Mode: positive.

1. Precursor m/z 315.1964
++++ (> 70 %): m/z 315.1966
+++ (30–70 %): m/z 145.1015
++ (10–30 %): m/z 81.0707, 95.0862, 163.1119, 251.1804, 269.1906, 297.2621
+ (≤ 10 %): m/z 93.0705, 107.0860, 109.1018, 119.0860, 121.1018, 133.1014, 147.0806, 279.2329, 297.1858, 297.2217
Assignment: Level 3: related to the [M+H-H2O]+ ion of a known compound, C=C1CCC2C(C)(C(=O)O)CCCC2(C)C1CCC(=CCO)CO, with -H4 (-4.0313 Da). 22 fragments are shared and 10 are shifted. Ion formula C20H27O3+. The scaffold is a hypothesis. tR 339 s.
Peak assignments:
315.1966 = precursor
297.1858 = C20H25O2+ loss of H2O
269.1906 = C19H25O+ loss of CH2O2
251.1804 = C19H23+ loss of CH2O2 + H2O
163.1119 = C11H15O+
147.0806 = C10H11O+
145.1015 = C11H13+
133.1014 = C10H13+
121.1018 = C9H13+
119.0860 = C9H11+
109.1018 = C8H13+
107.0860 = C8H11+
95.0862 = C7H11+
93.0705 = C7H9+
81.0707 = C6H9+

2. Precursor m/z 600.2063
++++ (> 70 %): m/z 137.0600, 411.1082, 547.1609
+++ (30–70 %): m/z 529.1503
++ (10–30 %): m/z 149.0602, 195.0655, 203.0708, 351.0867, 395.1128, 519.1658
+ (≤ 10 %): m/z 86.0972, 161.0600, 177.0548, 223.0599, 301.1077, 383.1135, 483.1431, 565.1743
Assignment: Likely formula C30H30O12 ([M+NH4]+, ion C30H34NO12+). tR 337 s.
Peak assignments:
565.1743 = C30H29O11+ loss of H2O + NH3
547.1609 = C30H27O10+ loss of 2 H2O + NH3
529.1503 = C30H25O9+ loss of H9NO3
519.1658 = C29H27O9+ loss of CH7NO3
483.1431 = C29H23O7+
411.1082 = C22H19O8+
395.1128 = C22H19O7+
383.1135 = C21H19O7+
351.0867 = C20H15O6+
301.1077 = C17H17O5+
223.0599 = C11H11O5+
203.0708 = C12H11O3+
195.0655 = C10H11O4+
177.0548 = C10H9O3+
161.0600 = C10H9O2+
149.0602 = C9H9O2+
137.0600 = C8H9O2+

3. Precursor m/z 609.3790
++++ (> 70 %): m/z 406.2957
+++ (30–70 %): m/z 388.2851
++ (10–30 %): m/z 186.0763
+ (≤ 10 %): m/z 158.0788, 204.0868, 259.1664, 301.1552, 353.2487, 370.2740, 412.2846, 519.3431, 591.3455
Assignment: Unassigned. tR 344 s.

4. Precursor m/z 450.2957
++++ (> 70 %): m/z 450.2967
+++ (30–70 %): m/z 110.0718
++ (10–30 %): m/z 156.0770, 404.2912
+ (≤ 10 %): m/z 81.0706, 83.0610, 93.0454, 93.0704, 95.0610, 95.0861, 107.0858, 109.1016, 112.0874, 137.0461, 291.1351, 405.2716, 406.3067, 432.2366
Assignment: Likely formula C24H39N3O5 ([M+H]+, ion C24H40N3O5+). tR 343 s.
Peak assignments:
450.2967 = precursor
406.3067 = C23H40N3O3+ loss of CO2
404.2912 = C23H38N3O3+ loss of CH2O2
291.1351 = C15H19N2O4+
156.0770 = C6H10N3O2+
112.0874 = C5H10N3+
110.0718 = C5H8N3+
95.0861 = C7H11+
95.0610 = C5H7N2+
93.0704 = C7H9+
93.0454 = C5H5N2+
83.0610 = C4H7N2+
81.0706 = C6H9+

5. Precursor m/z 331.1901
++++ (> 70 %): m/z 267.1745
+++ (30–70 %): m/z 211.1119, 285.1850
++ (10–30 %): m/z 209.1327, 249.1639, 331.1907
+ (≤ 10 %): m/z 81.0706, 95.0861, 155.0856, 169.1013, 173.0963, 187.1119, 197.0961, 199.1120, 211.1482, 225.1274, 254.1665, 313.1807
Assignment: Ion formula C20H27O4+; adduct and structure open. tR 343 s.
Peak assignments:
331.1907 = precursor
313.1807 = C20H25O3+ loss of H2O
285.1850 = C19H25O2+ loss of CH2O2
267.1745 = C19H23O+ loss of CH2O2 + H2O
249.1639 = C19H21+ loss of CH6O4
225.1274 = C16H17O+
211.1482 = C16H19+
211.1119 = C15H15O+
209.1327 = C16H17+
197.0961 = C14H13O+
187.1119 = C13H15O+
173.0963 = C12H13O+
95.0861 = C7H11+
81.0706 = C6H9+

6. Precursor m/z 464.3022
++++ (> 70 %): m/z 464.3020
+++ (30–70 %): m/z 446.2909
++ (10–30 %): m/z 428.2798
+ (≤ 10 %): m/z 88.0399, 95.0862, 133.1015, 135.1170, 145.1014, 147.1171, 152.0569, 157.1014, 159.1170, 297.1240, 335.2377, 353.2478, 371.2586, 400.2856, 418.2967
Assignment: Likely formula C26H41NO6 ([M+H]+, ion C26H42NO6+). tR 340 s.
Peak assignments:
464.3020 = precursor
446.2909 = C26H40NO5+ loss of H2O
428.2798 = C26H38NO4+ loss of 2 H2O
418.2967 = C25H40NO4+ loss of CH2O2
400.2856 = C25H38NO3+ loss of CH2O2 + H2O
371.2586 = C24H35O3+ loss of C2H7NO3
353.2478 = C24H33O2+
335.2377 = C24H31O+
159.1170 = C12H15+
157.1014 = C12H13+
147.1171 = C11H15+
145.1014 = C11H13+
135.1170 = C10H15+
133.1015 = C10H13+
95.0862 = C7H11+
88.0399 = C3H6NO2+

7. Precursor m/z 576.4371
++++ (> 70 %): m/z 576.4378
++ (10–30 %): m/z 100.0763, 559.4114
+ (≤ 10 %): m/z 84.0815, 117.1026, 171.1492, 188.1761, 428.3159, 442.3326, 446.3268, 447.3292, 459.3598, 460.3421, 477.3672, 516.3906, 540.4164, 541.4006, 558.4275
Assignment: Likely formula C33H57N3O5 ([M+H]+, ion C33H58N3O5+). tR 337 s.
Possible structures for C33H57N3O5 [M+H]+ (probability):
CC(=O)NCCCCNCCCNC(=O)CCC(C)C1CCC2C3C(=O)CC4CC(O)CCC4(C)C3CC(O)C12C (in silico) (0.07)
CC(=O)NCCCCNCCCNC(=O)CCC(C)C1CCC2C3C(=O)C(O)C4CC(O)CCC4(C)C3CCC12C (in silico) (0.03)
CC(=O)NCCCNCCCCNC(=O)CCC(C)C1CCC2C3C(=O)CC4CC(O)CCC4(C)C3CC(O)C12C (in silico) (0.03)
other (0.87)
Peak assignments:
576.4378 = precursor
559.4114 = C33H55N2O5+ loss of NH3
558.4275 = C33H56N3O4+ loss of H2O
541.4006 = C33H53N2O4+ loss of H2O + NH3
540.4164 = C33H54N3O3+ loss of 2 H2O
460.3421 = C28H46NO4+
459.3598 = C28H47N2O3+
446.3268 = C27H44NO4+
442.3326 = C28H44NO3+
428.3159 = C27H42NO3+
188.1761 = C9H22N3O+
171.1492 = C9H19N2O+
100.0763 = C5H10NO+

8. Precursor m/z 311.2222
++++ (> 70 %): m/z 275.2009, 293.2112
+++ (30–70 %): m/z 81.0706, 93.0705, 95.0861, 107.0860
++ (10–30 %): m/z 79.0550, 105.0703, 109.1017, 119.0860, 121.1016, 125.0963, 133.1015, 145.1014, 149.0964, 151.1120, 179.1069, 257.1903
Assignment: No confident match or formula. tR 340 s.

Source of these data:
Sample origin: Mus musculus
Mass spectrometer: Q Exactive
Preparation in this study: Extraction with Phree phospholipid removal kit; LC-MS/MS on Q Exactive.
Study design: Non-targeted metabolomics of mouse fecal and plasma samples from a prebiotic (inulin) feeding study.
Extract: Phree phospholipid removal kit
Treatment: inulin prebiotic
Material: feces
Study: Plasma and Fecal Samples
Tags: metabolomics, plasma
